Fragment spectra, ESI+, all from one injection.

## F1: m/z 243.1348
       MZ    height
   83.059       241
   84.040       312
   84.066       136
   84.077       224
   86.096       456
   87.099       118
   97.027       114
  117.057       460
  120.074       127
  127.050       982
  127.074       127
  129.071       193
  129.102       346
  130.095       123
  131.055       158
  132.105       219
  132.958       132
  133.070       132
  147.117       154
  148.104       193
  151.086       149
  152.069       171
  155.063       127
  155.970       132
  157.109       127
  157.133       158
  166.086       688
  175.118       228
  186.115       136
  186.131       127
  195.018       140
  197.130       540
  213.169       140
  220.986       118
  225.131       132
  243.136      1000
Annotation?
Composition C11H19N2O4+; not identified further. Retention 1.3 min.
Possible structures for C11H18N2O4 [M+H]+ (probability): Pyroglutamylleucine, CC(C)CC(NC(=O)C1CCC(=O)N1)C(=O)O (0.19); 2-[(5-oxopyrrolidine-2-carbonyl)amino]hexanoic acid, CCCCC(NC(=O)C1CCC(=O)N1)C(=O)O (0.05); PyroglutamylIsoleucine, CCC(C)C(NC(=O)C1CCC(=O)N1)C(=O)O (0.03); not listed (0.73)
Annotated peaks: 243.136 C11H19N2O4+ (precursor); 197.130 C10H17N2O2+ (CH2O2 lost); 166.086 C9H12NO2+ (C2H7NO2 lost); 157.133 C8H17N2O+ (C3H2O3 lost); 151.086 C8H11N2O+ (C3H8O3 lost); 129.102 C6H13N2O+; 129.071 C10H9+; 127.074 C7H11O2+; 127.050 C5H7N2O2+; 117.057 C8H7N+•; 86.096 C5H12N+

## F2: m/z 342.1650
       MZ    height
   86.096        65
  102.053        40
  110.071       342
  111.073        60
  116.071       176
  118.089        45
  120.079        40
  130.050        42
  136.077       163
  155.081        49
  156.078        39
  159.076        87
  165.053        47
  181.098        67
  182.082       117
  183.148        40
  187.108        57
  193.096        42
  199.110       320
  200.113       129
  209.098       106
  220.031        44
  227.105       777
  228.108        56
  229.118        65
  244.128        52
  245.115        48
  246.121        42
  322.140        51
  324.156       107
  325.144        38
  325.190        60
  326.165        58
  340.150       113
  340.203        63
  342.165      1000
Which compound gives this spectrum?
Likely formula C15H23N3O6 ([M+H]+, ion C15H24N3O6+). Retention 1.5 min.
Possible structures for C15H23N3O6 [M+H]+ (probability): Pro-Glu-Pro, O=C(O)CCC(NC(=O)C1CCCN1)C(=O)N1CCCC1C(=O)O (0.24); not listed (0.76)
Annotated peaks: 342.165 C15H24N3O6+ (precursor); 324.156 C15H22N3O5+ (H2O lost); 244.128 C10H18N3O4+ (C5H6O2 lost); 229.118 C10H17N2O4+; 227.105 C13H13N3O+•; 199.110 C12H13N3+•; 193.096 C10H13N2O2+; 187.108 C8H15N2O3+; 183.148 C10H19N2O+; 182.082 C9H12NO3+; 181.098 C9H13N2O2+; 159.076 C6H11N2O3+; 155.081 C7H11N2O2+; 136.077 C8H10NO+; 130.050 C5H8NO3+; 116.071 C5H10NO2+; 110.071 C5H8N3+; 86.096 C5H12N+

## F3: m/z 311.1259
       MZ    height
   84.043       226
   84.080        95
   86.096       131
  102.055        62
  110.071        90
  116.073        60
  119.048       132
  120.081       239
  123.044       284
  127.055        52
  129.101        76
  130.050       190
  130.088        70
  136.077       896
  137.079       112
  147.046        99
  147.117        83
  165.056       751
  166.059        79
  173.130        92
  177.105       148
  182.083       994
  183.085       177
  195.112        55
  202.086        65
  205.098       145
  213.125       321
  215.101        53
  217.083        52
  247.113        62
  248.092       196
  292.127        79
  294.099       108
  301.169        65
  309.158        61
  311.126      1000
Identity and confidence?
C14H18N2O6, [M+H]+: Glutamyltyrosine or an isomer (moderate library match). C(O)(CCC(N)C(=O)O)=NC(Cc1ccc(O)cc1)C(=O)O Ambiguous: alpha-Glutamyl-Tyrosine (NC(CCC(=O)O)C(=O)NC(Cc1ccc(O)cc1)C(=O)O) fits too. Retention 1.7 min.
Annotated peaks: 311.126 C14H19N2O6+ (precursor); 294.099 C14H16NO6+ (NH3 lost); 248.092 C13H14NO4+ (CH5NO2 lost); 202.086 C12H12NO2+; 182.083 C9H12NO3+; 136.077 C8H10NO+; 130.050 C5H8NO3+; 123.044 C7H7O2+; 119.048 C8H7O+; 102.055 C4H8NO2+; 84.043 C4H6NO+

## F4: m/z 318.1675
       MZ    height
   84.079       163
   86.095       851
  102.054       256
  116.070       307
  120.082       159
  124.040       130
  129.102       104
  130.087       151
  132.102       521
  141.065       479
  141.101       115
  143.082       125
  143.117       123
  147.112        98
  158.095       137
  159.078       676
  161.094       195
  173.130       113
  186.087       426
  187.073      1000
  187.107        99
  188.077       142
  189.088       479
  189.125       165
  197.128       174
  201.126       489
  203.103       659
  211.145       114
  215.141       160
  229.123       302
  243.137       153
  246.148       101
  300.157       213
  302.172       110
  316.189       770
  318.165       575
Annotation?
Likely formula C13H23N3O6 ([M+H]+, ion C13H24N3O6+). Retention 1.8 min.
Annotated peaks: 318.165 C13H24N3O6+ (precursor); 300.157 C13H22N3O5+ (H2O lost); 211.145 C11H19N2O2+; 203.103 C8H15N2O4+; 201.126 C12H15N3+•; 197.128 C10H17N2O2+; 189.125 C8H17N2O3+; 189.088 C7H13N2O4+; 187.107 C8H15N2O3+; 187.073 C10H9N3O+•; 186.087 C7H12N3O3+; 161.094 C9H11N3+•; 159.078 C6H11N2O3+; 147.112 C6H15N2O2+; 143.117 C7H15N2O+; 143.082 C6H11N2O2+; 141.101 C7H13N2O+; 141.065 C6H9N2O2+; 132.102 C6H14NO2+; 130.087 C6H12NO2+; 129.102 C6H13N2O+; 124.040 C6H6NO2+; 120.082 C8H10N+; 116.070 C5H10NO2+; 102.054 C4H8NO2+

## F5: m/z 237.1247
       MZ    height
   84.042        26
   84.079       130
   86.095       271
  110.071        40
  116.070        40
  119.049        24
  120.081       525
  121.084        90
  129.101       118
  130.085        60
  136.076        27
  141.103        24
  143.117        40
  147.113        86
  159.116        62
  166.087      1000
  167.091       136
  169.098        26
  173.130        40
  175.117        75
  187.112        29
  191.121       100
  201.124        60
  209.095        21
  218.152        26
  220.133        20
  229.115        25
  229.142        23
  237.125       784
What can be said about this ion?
Likely formula C12H16N2O3 ([M+H]+, ion C12H17N2O3+). Retention 1.9 min.
Possible structures for C12H16N2O3 [M+H]+ (probability): Ala-phe, CC(N)C(=O)NC(Cc1ccccc1)C(=O)O (0.26); beta-Ala-Phe, NCCC(=O)NC(Cc1ccccc1)C(=O)O (0.05); 2-[[2-(methylamino)acetyl]amino]-3-phenylpropanoic acid, CNCC(=O)NC(Cc1ccccc1)C(=O)O (in silico) (0.03); not listed (0.66)
Annotated peaks: 237.125 C12H17N2O3+ (precursor); 166.087 C9H12NO2+ (C3H5NO lost); 129.101 C6H13N2O+; 120.081 C8H10N+; 116.070 C5H10NO2+

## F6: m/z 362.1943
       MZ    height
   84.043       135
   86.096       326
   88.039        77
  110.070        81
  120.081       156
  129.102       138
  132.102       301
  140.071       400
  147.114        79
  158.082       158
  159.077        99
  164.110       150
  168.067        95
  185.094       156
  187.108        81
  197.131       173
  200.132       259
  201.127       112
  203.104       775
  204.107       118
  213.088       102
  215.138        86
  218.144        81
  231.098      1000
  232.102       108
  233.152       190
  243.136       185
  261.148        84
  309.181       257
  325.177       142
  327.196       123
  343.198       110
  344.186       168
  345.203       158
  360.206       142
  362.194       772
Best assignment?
Likely formula C15H27N3O7 ([M+H]+, ion C15H28N3O7+). Retention 2.0 min.
Annotated peaks: 362.194 C15H28N3O7+ (precursor); 243.136 C14H17N3O+•; 233.152 C13H19N3O+•; 231.098 C9H15N2O5+; 215.138 C10H19N2O3+; 213.088 C9H13N2O4+; 203.104 C8H15N2O4+; 201.127 C14H17O+; 200.132 C13H16N2+•; 187.108 C8H15N2O3+; 185.094 C11H11N3+•; 159.077 C6H11N2O3+; 140.071 C7H10NO2+; 132.102 C6H14NO2+; 129.102 C6H13N2O+; 120.081 C8H10N+; 110.070 C5H8N3+; 88.039 C3H6NO2+; 86.096 C5H12N+

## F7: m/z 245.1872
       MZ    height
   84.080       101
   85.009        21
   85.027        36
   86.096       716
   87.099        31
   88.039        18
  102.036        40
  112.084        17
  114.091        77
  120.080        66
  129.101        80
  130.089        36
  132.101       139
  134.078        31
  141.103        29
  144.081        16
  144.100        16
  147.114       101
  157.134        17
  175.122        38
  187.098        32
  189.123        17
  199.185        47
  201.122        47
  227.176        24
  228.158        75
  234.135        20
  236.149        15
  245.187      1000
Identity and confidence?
Composition C12H25N2O3+; not identified further. Possibly formed in the source. Retention 2.2 min.
Annotated peaks: 245.187 C12H25N2O3+ (precursor); 228.158 C12H22NO3+ (NH3 lost); 201.122 C9H17N2O3+ (C3H8 lost); 175.122 C11H15N2+ (CH10O3 lost); 141.103 C7H13N2O+; 132.101 C6H14NO2+; 129.101 C6H13N2O+; 120.080 C8H10N+; 114.091 C6H12NO+; 86.096 C5H12N+; 85.027 C4H5O2+; 84.080 C5H10N+

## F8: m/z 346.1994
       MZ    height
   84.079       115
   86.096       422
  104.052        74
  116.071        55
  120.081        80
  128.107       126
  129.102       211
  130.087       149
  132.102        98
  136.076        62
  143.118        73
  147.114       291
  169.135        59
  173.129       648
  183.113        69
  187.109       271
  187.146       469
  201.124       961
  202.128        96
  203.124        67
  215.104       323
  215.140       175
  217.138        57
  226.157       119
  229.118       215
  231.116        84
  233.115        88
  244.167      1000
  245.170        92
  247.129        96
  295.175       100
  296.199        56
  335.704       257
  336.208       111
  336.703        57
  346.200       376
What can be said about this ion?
Likely formula C15H27N3O6 ([M+H]+, ion C15H28N3O6+). Retention 2.3 min.
Annotated peaks: 346.200 C15H28N3O6+ (precursor); 247.129 C10H19N2O5+ (C5H9NO lost); 229.118 C10H17N2O4+; 215.140 C10H19N2O3+; 215.104 C9H15N2O4+; 201.124 C9H17N2O3+; 187.146 C9H19N2O2+; 187.109 C8H15N2O3+; 183.113 C9H15N2O2+; 173.129 C8H17N2O2+; 169.135 C9H17N2O+; 147.114 C6H15N2O2+; 143.118 C7H15N2O+; 136.076 C8H10NO+; 132.102 C6H14NO2+; 130.087 C6H12NO2+; 129.102 C6H13N2O+; 128.107 C7H14NO+; 120.081 C8H10N+; 116.071 C5H10NO2+; 86.096 C5H12N+

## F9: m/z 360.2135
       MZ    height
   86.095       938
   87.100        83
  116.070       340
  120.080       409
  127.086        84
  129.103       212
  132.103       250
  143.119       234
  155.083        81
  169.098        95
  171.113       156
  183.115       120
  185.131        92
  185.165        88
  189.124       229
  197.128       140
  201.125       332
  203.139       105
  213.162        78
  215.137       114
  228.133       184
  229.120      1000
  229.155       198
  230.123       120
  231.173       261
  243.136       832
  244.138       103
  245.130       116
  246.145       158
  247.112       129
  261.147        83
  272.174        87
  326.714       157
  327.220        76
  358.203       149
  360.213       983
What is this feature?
Likely formula C16H29N3O6 ([M+H]+, ion C16H30N3O6+). Retention 2.4 min.
Annotated peaks: 360.213 C16H30N3O6+ (precursor); 246.145 C10H20N3O4+; 243.136 C14H17N3O+•; 231.173 C14H21N3+•; 229.155 C11H21N2O3+; 229.120 C10H17N2O4+; 228.133 C10H18N3O3+; 203.139 C9H19N2O3+; 201.125 C9H17N2O3+; 197.128 C10H17N2O2+; 189.124 C8H17N2O3+; 185.165 C10H21N2O+; 185.131 C14H17+; 171.113 C8H15N2O2+; 169.098 C8H13N2O2+; 143.119 C7H15N2O+; 132.103 C6H14NO2+; 129.103 C6H13N2O+; 127.086 C6H11N2O+; 120.080 C8H10N+; 116.070 C5H10NO2+

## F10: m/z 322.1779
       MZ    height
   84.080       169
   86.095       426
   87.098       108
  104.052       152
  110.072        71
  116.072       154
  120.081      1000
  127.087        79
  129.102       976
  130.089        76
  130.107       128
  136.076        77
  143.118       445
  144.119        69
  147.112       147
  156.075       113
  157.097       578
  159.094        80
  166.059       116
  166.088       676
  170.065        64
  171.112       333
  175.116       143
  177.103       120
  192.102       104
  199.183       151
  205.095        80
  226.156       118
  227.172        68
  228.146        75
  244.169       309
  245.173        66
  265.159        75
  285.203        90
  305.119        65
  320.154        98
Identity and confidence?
Likely formula C16H23N3O4 ([M+H]+, ion C16H24N3O4+). Retention 2.5 min.
Annotated peaks: 226.156 C11H20N3O2+ (C5H4O2 lost); 192.102 C11H14NO2+; 177.103 C10H13N2O+; 171.112 C8H15N2O2+; 157.097 C7H13N2O2+; 147.112 C6H15N2O2+; 143.118 C7H15N2O+; 136.076 C8H10NO+; 129.102 C6H13N2O+; 127.087 C6H11N2O+; 120.081 C8H10N+; 110.072 C5H8N3+; 84.080 C5H10N+

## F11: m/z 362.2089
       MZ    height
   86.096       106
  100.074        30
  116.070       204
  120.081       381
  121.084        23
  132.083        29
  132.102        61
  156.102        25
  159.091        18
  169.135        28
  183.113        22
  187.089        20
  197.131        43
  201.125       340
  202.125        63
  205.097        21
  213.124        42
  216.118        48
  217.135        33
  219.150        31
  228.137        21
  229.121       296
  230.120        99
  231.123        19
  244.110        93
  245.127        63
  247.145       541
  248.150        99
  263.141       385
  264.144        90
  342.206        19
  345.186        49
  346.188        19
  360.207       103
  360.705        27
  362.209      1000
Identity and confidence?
Likely formula C19H27N3O4 ([M+H]+, ion C19H28N3O4+). Class: Carboxylic acids and derivatives. Retention 2.6 min.
Annotated peaks: 263.141 C14H19N2O3+ (C5H9NO lost); 247.145 C14H19N2O2+; 245.127 C14H17N2O2+; 229.121 C13H15N3O+•; 219.150 C13H19N2O+; 217.135 C13H17N2O+; 213.124 C10H17N2O3+; 201.125 C12H15N3+•; 183.113 C9H15N2O2+; 156.102 C8H14NO2+; 132.102 C6H14NO2+; 120.081 C8H10N+; 116.070 C5H10NO2+; 86.096 C5H12N+

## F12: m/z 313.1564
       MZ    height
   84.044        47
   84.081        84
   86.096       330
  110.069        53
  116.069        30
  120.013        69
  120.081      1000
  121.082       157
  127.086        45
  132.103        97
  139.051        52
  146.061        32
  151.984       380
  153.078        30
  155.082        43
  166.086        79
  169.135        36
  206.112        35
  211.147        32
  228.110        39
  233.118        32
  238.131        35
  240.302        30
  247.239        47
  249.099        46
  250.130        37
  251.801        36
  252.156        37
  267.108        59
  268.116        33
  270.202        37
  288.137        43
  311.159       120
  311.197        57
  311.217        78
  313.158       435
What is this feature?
Likely formula C18H20N2O3 ([M+H]+, ion C18H21N2O3+). Retention 2.9 min.
Possible structures for C18H20N2O3 [M+H]+ (probability): Phe-Phe, NC(Cc1ccccc1)C(=O)NC(Cc1ccccc1)C(=O)O (0.36); Cc1ccc(NC(=O)NC(Cc2ccccc2)C(=O)O)cc1C (0.03); not listed (0.61)
Annotated peaks: 313.158 C18H21N2O3+ (precursor); 166.086 C9H12NO2+; 155.082 C7H11N2O2+; 139.051 C6H7N2O2+; 132.103 C6H14NO2+; 127.086 C6H11N2O+; 120.081 C8H10N+; 86.096 C5H12N+; 84.081 C5H10N+; 84.044 C4H6NO+

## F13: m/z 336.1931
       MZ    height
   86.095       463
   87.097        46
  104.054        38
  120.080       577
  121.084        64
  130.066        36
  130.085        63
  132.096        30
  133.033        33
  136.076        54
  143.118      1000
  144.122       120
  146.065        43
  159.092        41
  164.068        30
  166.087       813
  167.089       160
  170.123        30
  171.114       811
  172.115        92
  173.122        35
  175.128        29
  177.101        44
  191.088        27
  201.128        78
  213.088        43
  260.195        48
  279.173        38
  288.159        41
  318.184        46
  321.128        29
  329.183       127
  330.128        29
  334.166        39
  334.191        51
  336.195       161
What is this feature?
Likely formula C17H25N3O4 ([M+H]+, ion C17H26N3O4+). Retention 3.0 min.
Possible structures for C17H25N3O4 [M+H]+ (probability): Gly-Leu-Phe, CC(C)CC(NC(=O)CN)C(=O)NC(Cc1ccccc1)C(=O)O (0.30); Gly-Ile-Phe, CCC(C)C(NC(=O)CN)C(=O)NC(Cc1ccccc1)C(=O)O (0.07); not listed (0.63)
Annotated peaks: 336.195 C17H26N3O4+ (precursor); 213.088 C9H13N2O4+; 201.128 C14H17O+; 171.114 C8H15N2O2+; 166.087 C9H12NO2+; 159.092 C10H11N2+; 143.118 C7H15N2O+; 136.076 C8H10NO+; 120.080 C8H10N+

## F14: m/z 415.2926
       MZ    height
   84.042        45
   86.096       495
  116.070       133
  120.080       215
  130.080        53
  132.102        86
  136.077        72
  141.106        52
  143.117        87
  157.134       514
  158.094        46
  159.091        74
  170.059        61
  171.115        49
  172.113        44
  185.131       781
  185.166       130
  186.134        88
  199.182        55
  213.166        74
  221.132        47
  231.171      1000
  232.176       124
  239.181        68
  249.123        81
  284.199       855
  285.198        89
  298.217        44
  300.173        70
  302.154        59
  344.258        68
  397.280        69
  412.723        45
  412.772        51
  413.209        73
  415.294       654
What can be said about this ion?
Likely formula C20H38N4O5 ([M+H]+, ion C20H39N4O5+). Retention 3.1 min.
Annotated peaks: 415.294 C20H39N4O5+ (precursor); 397.280 C20H37N4O4+ (H2O lost); 285.198 C18H25N2O+; 239.181 C18H23+; 231.171 C11H23N2O3+; 221.132 C17H17+; 199.182 C11H23N2O+; 185.166 C10H21N2O+; 172.113 C12H14N+; 159.091 C10H11N2+; 157.134 C8H17N2O+; 143.117 C7H15N2O+; 132.102 C6H14NO2+; 120.080 C8H10N+; 116.070 C5H10NO2+; 86.096 C5H12N+

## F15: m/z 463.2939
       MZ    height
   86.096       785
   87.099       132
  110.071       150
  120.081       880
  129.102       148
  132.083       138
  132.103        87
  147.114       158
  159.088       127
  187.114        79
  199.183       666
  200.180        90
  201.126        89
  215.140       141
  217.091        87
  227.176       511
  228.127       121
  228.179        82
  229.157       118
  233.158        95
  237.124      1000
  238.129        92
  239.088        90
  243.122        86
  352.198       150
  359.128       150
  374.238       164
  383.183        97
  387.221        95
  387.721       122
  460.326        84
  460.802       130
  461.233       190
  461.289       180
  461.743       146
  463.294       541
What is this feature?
Likely formula C24H38N4O5 ([M+H]+, ion C24H39N4O5+). Class: Polypeptides. Retention 3.3 min.
Annotated peaks: 463.294 C24H39N4O5+ (precursor); 352.198 C18H28N2O5+•; 243.122 C12H19O5+; 237.124 C12H17N2O3+; 228.127 C14H16N2O+•; 227.176 C12H23N2O2+; 215.140 C10H19N2O3+; 159.088 C5H11N4O2+; 147.114 C6H15N2O2+; 132.103 C6H14NO2+; 129.102 C6H13N2O+; 120.081 C8H10N+; 110.071 C5H8N3+; 86.096 C5H12N+

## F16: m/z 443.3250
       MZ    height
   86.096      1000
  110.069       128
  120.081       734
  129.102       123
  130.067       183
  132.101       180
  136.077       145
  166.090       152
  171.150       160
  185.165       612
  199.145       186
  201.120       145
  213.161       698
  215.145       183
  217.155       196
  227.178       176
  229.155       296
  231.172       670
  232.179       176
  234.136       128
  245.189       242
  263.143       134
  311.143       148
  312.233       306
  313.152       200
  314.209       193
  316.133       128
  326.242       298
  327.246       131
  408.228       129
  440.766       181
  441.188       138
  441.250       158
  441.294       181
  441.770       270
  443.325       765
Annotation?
Likely formula C22H42N4O5 ([M+H]+, ion C22H43N4O5+). Retention 3.3 min.
Annotated peaks: 443.325 C22H43N4O5+ (precursor); 326.242 C17H32N3O3+; 312.233 C21H30NO+; 234.136 C13H18N2O2+•; 232.179 C14H22N3+; 231.172 C11H23N2O3+; 229.155 C11H21N2O3+; 227.178 C17H23+; 217.155 C10H21N2O3+; 213.161 C11H21N2O2+; 199.145 C10H19N2O2+; 185.165 C10H21N2O+; 171.150 C9H19N2O+; 129.102 C6H13N2O+; 120.081 C8H10N+; 86.096 C5H12N+

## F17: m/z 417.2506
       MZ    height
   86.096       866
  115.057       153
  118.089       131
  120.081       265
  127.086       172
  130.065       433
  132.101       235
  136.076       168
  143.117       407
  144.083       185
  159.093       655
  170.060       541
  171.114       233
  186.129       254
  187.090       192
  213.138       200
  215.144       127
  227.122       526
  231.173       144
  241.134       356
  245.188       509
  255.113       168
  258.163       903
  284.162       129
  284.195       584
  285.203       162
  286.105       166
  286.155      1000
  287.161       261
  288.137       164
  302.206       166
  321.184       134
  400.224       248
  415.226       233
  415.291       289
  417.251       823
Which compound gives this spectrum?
Likely formula C22H32N4O4 ([M+H]+, ion C22H33N4O4+). Retention 3.5 min.
Annotated peaks: 417.251 C22H33N4O4+ (precursor); 400.224 C22H30N3O4+ (NH3 lost); 321.184 C20H23N3O+•; 302.206 C14H28N3O4+; 288.137 C20H18NO+; 286.155 C16H20N3O2+; 286.105 C14H14N4O3+•; 284.195 C14H26N3O3+; 284.162 C13H22N3O4+; 258.163 C17H22O2+•; 255.113 C15H15N2O2+; 245.188 C12H25N2O3+; 241.134 C15H17N2O+; 215.144 C15H19O+; 213.138 C14H17N2+; 186.129 C13H16N+; 171.114 C8H15N2O2+; 170.060 C11H8NO+; 159.093 C10H11N2+; 143.117 C7H15N2O+; 136.076 C8H10NO+; 130.065 C9H8N+; 127.086 C6H11N2O+; 120.081 C8H10N+; 86.096 C5H12N+

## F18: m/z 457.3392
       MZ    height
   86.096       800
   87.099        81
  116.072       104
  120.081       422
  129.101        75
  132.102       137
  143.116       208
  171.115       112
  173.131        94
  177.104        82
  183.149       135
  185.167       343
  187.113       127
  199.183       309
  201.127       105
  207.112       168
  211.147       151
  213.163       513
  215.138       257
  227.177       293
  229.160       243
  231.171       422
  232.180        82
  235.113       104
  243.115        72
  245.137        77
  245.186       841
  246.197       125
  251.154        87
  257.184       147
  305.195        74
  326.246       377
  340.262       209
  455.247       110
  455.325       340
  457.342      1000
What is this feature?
Likely formula C23H44N4O5 ([M+H]+, ion C23H45N4O5+). Retention 3.6 min.
Annotated peaks: 457.342 C23H45N4O5+ (precursor); 257.184 C13H25N2O3+; 251.154 C17H19N2+; 246.197 C15H24N3+; 245.186 C12H25N2O3+; 245.137 C12H21O5+; 243.115 C14H15N2O2+; 235.113 C17H15O+; 232.180 C14H22N3+; 231.171 C11H23N2O3+; 229.160 C16H21O+; 227.177 C12H23N2O2+; 215.138 C10H19N2O3+; 213.163 C16H21+; 211.147 C16H19+; 207.112 C11H15N2O2+; 201.127 C14H17O+; 187.113 C13H15O+; 183.149 C10H19N2O+; 177.104 C10H13N2O+; 132.102 C6H14NO2+; 129.101 C6H13N2O+; 120.081 C8H10N+; 86.096 C5H12N+

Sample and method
Sample origin: Mus musculus
MS platform: maXis
This injection: health: obese no IgA; antibiotics: none; material: feces; genotype: Iga knockout; extract: ethanol-water (9:1); treatment: high-fat diet; time: 11 months; method: reverse phase C18, ESI positive, maXis Impact HD; strain: C57Bl/6
Title: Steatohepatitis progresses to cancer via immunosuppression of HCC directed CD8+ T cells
